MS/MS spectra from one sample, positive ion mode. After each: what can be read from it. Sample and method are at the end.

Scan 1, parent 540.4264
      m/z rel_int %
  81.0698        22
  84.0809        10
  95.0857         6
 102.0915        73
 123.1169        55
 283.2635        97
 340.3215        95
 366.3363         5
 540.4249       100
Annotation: Likely formula C31H57NO6 ([M+H]+, ion C31H58NO6+). Class: Fatty Acyls. (p = 0.96). tR 892 s.
Peak assignments: 81.0698 = C6H9+; 84.0809 = C5H10N+; 95.0857 = C7H11+; 102.0915 = C5H12NO+; 123.1169 = C9H15+; 283.2635 = C18H35O2+; 340.3215 = C21H42NO2+; 366.3363 = C23H44NO2+; 540.4249 = C31H58NO6+ precursor
Chance of each structure for C31H57NO6 [M+H]+: CCCCCCCCCCCCCCCC(=O)OCCN1C(C)(C)CC(OC(=O)CCC(=O)O)CC1(C)C (in silico) (0.23); none of these (0.77)

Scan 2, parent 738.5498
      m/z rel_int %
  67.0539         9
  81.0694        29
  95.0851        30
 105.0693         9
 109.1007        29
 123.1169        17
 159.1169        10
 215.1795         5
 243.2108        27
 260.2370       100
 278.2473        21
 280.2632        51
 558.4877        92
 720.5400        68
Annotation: Likely formula C42H75NO9 ([M+H]+, ion C42H76NO9+). Class: Sphingolipids. (p = 0.92). tR 1171 s.
Peak assignments: 67.0539 = C5H7+; 81.0694 = C6H9+; 95.0851 = C7H11+; 105.0693 = C8H9+; 109.1007 = C8H13+; 123.1169 = C9H15+; 159.1169 = C12H15+; 215.1795 = C16H23+; 243.2108 = C18H27+; 260.2370 = C18H30N+; 278.2473 = C18H32NO+; 280.2632 = C18H34NO+; 558.4877 = C36H64NO3+; 720.5400 = C42H74NO8+ (H2O lost)

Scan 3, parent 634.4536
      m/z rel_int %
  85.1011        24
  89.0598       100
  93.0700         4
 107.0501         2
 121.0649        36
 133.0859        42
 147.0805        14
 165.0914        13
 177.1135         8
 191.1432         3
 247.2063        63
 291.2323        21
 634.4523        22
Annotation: Formula C33H60O10, ion [M+NH4]+. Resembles Nonoxynol-9 (CCCCCCCCCc1ccc(OCCOCCOCCOCCOCCOCCOCCOCCOCCO)cc1) but not peak for peak; possibly an isomer. Class: Benzenoids / Phenol ethers. tR 816 s.
Peak assignments: 85.1011 = C6H13+; 89.0598 = C4H9O2+; 93.0700 = C7H9+; 121.0649 = C8H9O+; 133.0859 = C6H13O3+; 147.0805 = C10H11O+; 165.0914 = C10H13O2+; 247.2063 = C17H27O+; 291.2323 = C19H31O2+; 634.4523 = C33H64NO10+ precursor

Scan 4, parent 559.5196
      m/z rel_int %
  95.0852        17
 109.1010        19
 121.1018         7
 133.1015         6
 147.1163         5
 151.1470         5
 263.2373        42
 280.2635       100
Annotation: Ion formula C36H67N2O2+; adduct and structure open. Class: Fatty Acyls. (p = 0.99). tR 889 s.
Peak assignments: 95.0852 = C7H11+; 109.1010 = C8H13+; 121.1018 = C9H13+; 133.1015 = C10H13+; 147.1163 = C11H15+; 151.1470 = C11H19+; 263.2373 = C18H31O+; 280.2635 = C18H34NO+

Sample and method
Species: Symbiodiniaceae
Acquired on: impact II
Preparation in this study: Syringe samples from corals extracted with solvent; LC-MS/MS on a Bruker impact II QTOF.
Material: cultured algae
Title: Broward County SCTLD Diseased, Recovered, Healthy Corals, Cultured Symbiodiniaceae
